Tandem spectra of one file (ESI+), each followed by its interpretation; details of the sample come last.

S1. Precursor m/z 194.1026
	75.044;3
	81.034;7 (C5H5O+)
	83.049;2
	84.045;3
	85.029;46 (C4H5O2+)
	85.065;2
	87.044;7 (C4H7O2+)
	97.028;20 (C5H5O2+ loss of C2H11NO3)
	99.044;63 (C5H7O2+ loss of C2H9NO3)
	100.024;10
	101.024;5 (C4H5O3+ loss of C3H11NO2)
	101.060;4 (C5H9O2+ loss of C2H7NO3)
	103.039;2
	109.029;2
	111.044;4
	113.060;9 (C6H9O2+ loss of CH7NO3)
	115.039;4 (C5H7O3+ loss of C2H9NO2)
	118.035;4
	127.039;100 (C6H7O3+ loss of CH9NO2)
	129.055;26 (C6H9O3+ loss of CH7NO2)
	130.017;3
	130.050;5
	141.055;6 (C7H9O3+ loss of 2 H2O + NH3)
	141.971;3
	145.050;25 (C6H9O4+ loss of CH7NO)
	159.065;21 (C7H11O4+ loss of H2O + NH3)
	163.987;6
	176.092;3
	177.076;5 (C7H13O5+ loss of NH3)
	179.981;6
	181.997;4
Call: C7H16NO5+; most likely C7H12O5 as [M+NH4]+. No structure assigned. Observed at 0.8 min.

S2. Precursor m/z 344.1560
	75.044;5 (C3H7O2+)
	81.034;7 (C5H5O+)
	83.049;2
	85.029;66 (C4H5O2+)
	87.044;79 (C4H7O2+)
	91.039;4 (C3H7O3+)
	97.029;81 (C5H5O2+)
	99.044;16 (C5H7O2+)
	103.039;2
	109.029;20 (C6H5O2+)
	111.044;6 (C6H7O2+)
	113.059;4
	115.039;28 (C5H7O3+)
	127.039;100 (C6H7O3+)
	129.055;13 (C6H9O3+)
	133.050;32 (C5H9O4+)
	136.062;5
	139.039;4
	141.054;6 (C7H9O3+)
	143.034;2
	145.050;52 (C6H9O4+)
	147.065;11 (C6H11O4+)
	159.065;12 (C7H11O4+)
	163.060;9 (C6H11O5+)
	169.049;4
	177.075;10 (C7H13O5+)
	211.060;2
	223.061;8
	241.070;8 (C11H13O6+)
	243.087;2
	255.088;4
	259.081;5 (C11H15O7+ loss of CH11NO3)
	273.097;5 (C12H17O7+ loss of H9NO3)
	291.107;2
Call: C12H26NO10+; most likely C12H22O10 as [M+NH4]+. No structure assigned. Class: Organooxygen compounds. Observed at 0.8 min.

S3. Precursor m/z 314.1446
	81.034;2
	85.029;20 (C4H5O2+)
	87.044;14 (C4H7O2+)
	97.029;53 (C5H5O2+)
	99.044;5 (C5H7O2+)
	103.039;4 (C4H7O3+)
	109.029;3
	111.044;4
	115.039;40 (C5H7O3+)
	117.055;12 (C5H9O3+)
	127.039;6 (C6H7O3+)
	129.055;3
	133.050;100 (C5H9O4+)
	135.065;3
	136.062;27
	139.039;4
	145.050;3
	147.065;4 (C6H11O4+)
	150.076;3
	151.039;3
	157.050;5 (C7H9O4+)
	169.050;8 (C8H9O4+)
	183.065;3
	187.060;6 (C8H11O5+)
	211.060;7 (C10H11O5+)
	229.070;7 (C10H13O6+ loss of CH11NO3)
	243.086;3
	247.081;7 (C10H15O7+ loss of CH9NO2)
	265.092;12 (C10H17O8+ loss of CH7NO)
	279.107;3
Call: C11H24NO9+; most likely C11H20O9 as [M+NH4]+. No structure assigned. Class: Organooxygen compounds. Observed at 0.9 min.

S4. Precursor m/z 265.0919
	81.034;7 (C5H5O+)
	83.049;6 (C5H7O+)
	85.029;38 (C4H5O2+)
	87.008;7 (C3H3O3+)
	87.044;20 (C4H7O2+)
	95.049;4
	97.028;60 (C5H5O2+)
	99.044;10 (C5H7O2+)
	102.092;3
	103.039;13 (C4H7O3+)
	109.029;9 (C6H5O2+)
	115.039;65 (C5H7O3+)
	123.045;6 (C7H7O2+)
	127.039;39 (C6H7O3+)
	128.070;3
	133.050;100 (C5H9O4+)
	139.039;9 (C7H7O3+)
	145.014;3
	145.049;4
	151.039;6 (C8H7O3+)
	153.055;4
	157.050;12 (C7H9O4+)
	169.049;9 (C8H9O4+ loss of C2H8O4)
	170.082;3
	187.061;7 (C8H11O5+ loss of C2H6O3)
	203.055;33 (C8H11O6+ loss of C2H6O2)
	203.117;3
	211.060;8 (C10H11O5+ loss of 3 H2O)
	219.114;3
	221.129;8
	229.071;10 (C10H13O6+ loss of 2 H2O)
	242.061;3
	247.034;6
	247.076;4
	247.108;16
	248.091;4
Call: Composition C10H17O8+; not identified further. Observed at 0.9 min.

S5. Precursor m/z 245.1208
	79.055;2
	83.050;1
	87.027;1
	93.070;2 (C7H9+)
	97.011;11 (C5H5S+)
	98.060;1
	100.112;1
	111.044;2
	113.042;2 (C6H9S+)
	115.058;1
	125.042;1
	126.055;2
	133.102;2 (C10H13+)
	139.039;1
	141.073;2
	147.117;2 (C11H15+ loss of CH6O3S)
	151.112;1
	167.089;16 (C10H15S+ loss of C2H6O3)
	185.100;50 (C10H17OS+ loss of C2H4O2)
	199.115;3 (C11H19OS+ loss of CH2O2)
	209.099;1
	227.111;2
	245.121;100 (C12H21O3S+ (precursor))
Call: Precursor ion composition C12H21O3S+; no structure assigned. Observed at 1.0 min.

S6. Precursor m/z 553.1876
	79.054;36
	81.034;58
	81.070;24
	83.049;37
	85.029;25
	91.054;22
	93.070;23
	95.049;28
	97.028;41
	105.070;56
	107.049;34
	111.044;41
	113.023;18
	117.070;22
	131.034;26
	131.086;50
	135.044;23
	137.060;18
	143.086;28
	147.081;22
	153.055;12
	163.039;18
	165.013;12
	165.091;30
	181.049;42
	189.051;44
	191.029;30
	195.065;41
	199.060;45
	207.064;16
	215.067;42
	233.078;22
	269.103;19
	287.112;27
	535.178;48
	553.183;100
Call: No confident match or formula. Observed at 2.1 min.

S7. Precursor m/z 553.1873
	79.054;40 (C6H7+)
	81.034;55 (C5H5O+)
	81.070;24 (C6H9+)
	83.049;36 (C5H7O+)
	85.029;22 (C4H5O2+)
	91.054;30 (C7H7+)
	93.070;17 (C7H9+)
	95.049;25 (C6H7O+)
	97.028;48 (C5H5O2+)
	105.070;55 (C8H9+)
	107.049;34 (C7H7O+)
	111.044;33 (C6H7O2+)
	113.023;26 (C5H5O3+)
	117.070;17 (C9H9+)
	129.070;20 (C10H9+)
	131.034;26 (C5H7O4+)
	131.086;57 (C10H11+)
	133.065;17 (C9H9O+)
	135.044;22 (C8H7O2+)
	137.060;19 (C8H9O2+)
	143.086;25 (C11H11+)
	153.056;24
	155.034;19 (C7H7O4+)
	163.039;24 (C9H7O3+)
	165.014;18 (C3H5N2O6+)
	165.091;34 (C10H13O2+)
	181.050;52 (C9H9O4+)
	189.050;55 (C6H9N2O5+)
	191.029;32
	195.065;30 (C10H11O4+)
	199.060;40 (C9H11O5+)
	215.067;34 (C8H11N2O5+)
	233.077;37 (C8H13N2O6+)
	287.113;34 (C13H19O7+)
	535.175;51 (C21H31N2O14+ loss of H2O)
	553.185;100 (C21H33N2O15+ (precursor))
Call: Formula only (level 4): C21H32N2O15, [M+H]+. Observed at 2.2 min.

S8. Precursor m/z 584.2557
	82.065;3
	83.049;6 (C5H7O+)
	110.060;17 (C6H8NO+)
	111.044;17 (C6H7O2+)
	124.076;13 (C7H10NO+)
	125.060;15 (C7H9O2+)
	128.071;37 (C6H10NO2+)
	142.086;24 (C7H12NO2+)
	170.081;100 (C8H12NO3+)
	184.097;59 (C9H14NO3+)
	202.107;12 (C9H16NO4+)
	216.123;4 (C10H18NO4+)
Call: Composition C24H42NO15+; not identified further. Class: Organooxygen compounds. Observed at 2.3 min.

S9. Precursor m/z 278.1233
	98.060;4
	148.097;3
	158.081;100 (C7H12NO3+)
	204.087;8 (C8H14NO5+ loss of C3H6O2)
	260.128;2
Call: Composition C11H20NO7+; not identified further. Class: Carboxylic acids and derivatives. Observed at 2.5 min.

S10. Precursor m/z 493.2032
	84.044;4
	96.044;5 (C5H6NO+)
	98.060;4
	126.055;22 (C6H8NO2+)
	138.055;100 (C7H8NO2+)
	144.065;19 (C6H10NO3+)
	168.066;30 (C8H10NO3+)
	186.076;28 (C8H12NO4+)
	204.087;41 (C8H14NO5+)
	290.124;2
Call: Composition C20H33N2O12+; not identified further. Class: Organooxygen compounds. Observed at 2.6 min.

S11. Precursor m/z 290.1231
	84.045;3
	96.044;6 (C5H6NO+)
	97.028;3
	98.060;7 (C5H8NO+)
	99.044;3
	109.028;3
	126.055;17 (C6H8NO2+)
	127.039;2
	138.055;100 (C7H8NO2+)
	144.066;19 (C6H10NO3+)
	168.066;15 (C8H10NO3+)
	186.076;10 (C8H12NO4+)
	209.081;3
	227.092;3
	237.077;3
	244.134;2
	246.112;7
	255.086;3
	272.127;3
	273.095;4
	273.126;2
Call: Composition C12H20NO7+; not identified further. Class: Organooxygen compounds. Observed at 2.7 min.

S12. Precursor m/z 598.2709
	82.065;3
	110.060;9 (C6H8NO+)
	111.044;3
	124.076;25 (C7H10NO+)
	125.060;23 (C7H9O2+)
	142.086;42 (C7H12NO2+)
	152.071;2
	166.087;5 (C9H12NO2+)
	184.097;100 (C9H14NO3+)
	216.123;9 (C10H18NO4+)
Call: Best ion formula, uncertain: C25H44NO15+. Observed at 2.8 min.

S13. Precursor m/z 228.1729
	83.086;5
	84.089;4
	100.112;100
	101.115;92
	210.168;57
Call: No annotation. Observed at 2.9 min.

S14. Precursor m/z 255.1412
	79.054;2 (C6H7+)
	81.070;3 (C6H9+)
	85.011;2 (C4H5S+)
	87.026;4 (C4H7S+)
	91.054;2 (C7H7+)
	93.070;3 (C7H9+)
	95.049;2 (C6H7O+)
	95.086;4 (C7H11+)
	97.011;6 (C5H5S+)
	99.026;3 (C5H7S+)
	101.042;6 (C5H9S+)
	105.070;3 (C8H9+)
	107.085;2 (C8H11+)
	113.042;6 (C6H9S+)
	119.086;4 (C9H11+)
	121.065;2 (C8H9O+)
	124.076;4
	127.021;3 (C6H7OS+)
	131.086;2 (C10H11+)
	133.101;2 (C10H13+)
	135.080;2 (C9H11O+)
	141.037;18 (C7H9OS+)
	159.047;6 (C7H11O2S+ loss of C7H12)
	161.133;5 (C12H17+ loss of C2H6O2S)
	163.076;2 (C10H11O2+ loss of C4H12S)
	169.105;2 (C10H17S+ loss of C4H6O2)
	177.090;2 (C11H13O2+ loss of C3H10S)
	191.070;2
	195.120;26 (C12H19S+ loss of C2H4O2)
	209.079;2
	209.135;3 (C13H21S+ loss of CH2O2)
	210.113;2
	237.033;3
	237.127;4
	238.106;3
	255.141;100 (C14H23O2S+ (precursor))
Call: Composition C14H23O2S+; not identified further. Observed at 3.0 min.

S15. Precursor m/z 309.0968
	113.034;5
	124.076;6
	133.101;3
	138.091;8
	151.039;17 (C8H7O3+)
	153.055;3
	157.101;3
	159.080;4
	161.096;3
	165.055;5 (C9H9O3+)
	175.111;4
	185.096;3
	189.090;4
	193.049;29 (C10H9O4+)
	202.122;3
	203.105;5
	207.065;7 (C11H11O4+)
	235.060;87 (C12H11O5+ loss of C3H6O2)
	245.120;3
	245.125;3
	246.112;8
	247.145;5
	249.073;4
	249.126;4
	259.108;5
	263.091;3
	263.137;7
	264.122;6
	273.120;6
	274.107;5
	277.070;100 (C14H13O6+ loss of CH4O)
	277.118;11
	291.096;15
	291.132;34
	291.169;6
	292.117;10
Call: C15H17O7+; most likely C15H16O7 as [M+H]+. No structure assigned. Observed at 3.3 min.

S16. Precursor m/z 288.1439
	81.070;27 (C6H9+)
	83.086;12 (C6H11+)
	84.044;15 (C4H6NO+)
	85.065;57 (C5H9O+)
	91.054;12 (C7H7+)
	93.070;62 (C7H9+)
	97.065;16 (C6H9O+)
	102.055;12 (C4H8NO2+)
	107.049;28 (C7H7O+)
	109.065;19 (C7H9O+)
	111.081;46 (C7H11O+)
	125.096;13 (C8H13O+)
	137.060;100 (C8H9O2+)
	137.071;16
	143.107;66 (C8H15O2+)
	147.080;13 (C10H11O+)
	161.096;13 (C11H13O+)
	165.091;11 (C10H13O2+)
	167.071;12 (C9H11O3+)
	175.075;14 (C11H11O2+)
	179.107;13 (C11H15O2+)
	182.082;13 (C9H12NO3+)
	189.091;15 (C12H13O2+ loss of CH9NO4)
	192.102;16 (C11H14NO2+ loss of C2H8O4)
	193.086;15 (C11H13O3+ loss of C2H9NO3)
	207.102;25 (C12H15O3+ loss of CH7NO3)
	210.076;83 (C10H12NO4+ loss of C3H10O2)
	210.112;22
	225.113;16 (C12H17O4+ loss of CH5NO2)
	235.097;33 (C13H15O4+ loss of 2 H2O + NH3)
	238.107;38 (C12H16NO4+ loss of CH6O2)
	253.107;52 (C13H17O5+ loss of H2O + NH3)
	256.081;17
	256.117;13 (C12H18NO5+ loss of CH4O)
	270.131;19
	271.116;27
Call: Composition C13H22NO6+; not identified further. Observed at 3.3 min.

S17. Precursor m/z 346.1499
	87.044;16 (C4H7O2+)
	119.086;18 (C9H11+)
	123.044;93 (C7H7O2+)
	135.081;17 (C9H11O+)
	147.081;14 (C10H11O+)
	161.096;23 (C11H13O+)
	163.075;23 (C10H11O2+)
	177.091;25 (C11H13O2+)
	183.065;46 (C9H11O4+)
	191.070;15
	191.107;21 (C12H15O2+)
	203.106;15 (C13H15O2+)
	205.086;30 (C12H13O3+)
	207.101;24 (C12H15O3+)
	219.066;21 (C12H11O4+)
	219.101;34 (C13H15O3+)
	221.117;19 (C13H17O3+)
	223.097;21 (C12H15O4+)
	233.081;30 (C13H13O4+)
	233.116;18 (C14H17O3+)
	237.111;25 (C13H17O4+)
	247.096;35 (C14H15O4+ loss of CH9NO4)
	247.133;15
	251.092;65 (C13H15O5+ loss of C2H9NO3)
	265.108;70 (C14H17O5+ loss of CH7NO3)
	269.102;24 (C13H17O6+ loss of C2H7NO2)
	275.094;20
	275.123;17
	279.087;25 (C14H15O6+ loss of CH9NO2)
	283.117;100 (C14H19O6+ loss of CH5NO2)
	293.102;58 (C15H17O6+ loss of 2 H2O + NH3)
	293.138;30
	297.097;16 (C14H17O7+ loss of CH7NO)
	311.113;88 (C15H19O7+ loss of H2O + NH3)
	311.149;34
	329.122;73 (C15H21O8+ loss of NH3)
Call: C15H24NO8+; most likely C15H20O8 as [M+NH4]+. No structure assigned. Observed at 3.9 min.

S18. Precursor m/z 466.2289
	79.054;8 (C6H7+)
	81.034;20 (C5H5O+)
	81.070;13 (C6H9+)
	93.070;9 (C7H9+)
	95.049;11 (C6H7O+)
	107.049;7 (C7H7O+)
	109.028;9 (C6H5O2+)
	109.065;12 (C7H9O+)
	111.044;29 (C6H7O2+)
	121.065;10 (C8H9O+)
	123.044;15 (C7H7O2+)
	125.060;8 (C7H9O2+)
	127.075;10 (C7H11O2+)
	135.044;7 (C8H7O2+)
	137.060;48 (C8H9O2+)
	149.060;19 (C9H9O2+)
	153.055;10 (C8H9O3+)
	155.070;100 (C8H11O3+)
	165.055;7 (C9H9O3+)
	167.070;27 (C9H11O3+)
	177.055;23 (C10H9O3+)
	179.070;9 (C10H11O3+)
	181.086;8 (C10H13O3+)
	195.065;38 (C10H11O4+)
	197.081;18 (C10H13O4+)
	209.081;21 (C11H13O4+)
	213.075;7 (C10H13O5+)
	215.091;8 (C10H15O5+)
	227.091;43 (C11H15O5+)
	245.102;24 (C11H17O6+)
	331.118;17
	349.129;23 (C18H21O7+)
	363.144;19 (C19H23O7+)
	367.140;13 (C18H23O8+ loss of C2H13NO3)
	381.155;67 (C19H25O8+ loss of CH11NO3)
	399.165;13 (C19H27O9+ loss of CH9NO2)
Call: C20H36NO11+; most likely C20H32O11 as [M+NH4]+. No structure assigned. Observed at 4.0 min.

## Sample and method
Source given for the study: environmental samples
MS platform: Q Exactive
Sample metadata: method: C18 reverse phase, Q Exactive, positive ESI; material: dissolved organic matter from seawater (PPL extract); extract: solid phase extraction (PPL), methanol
Dataset: Lab ETNP 2017 and 2018
Keywords: DOM, marine metabolomes
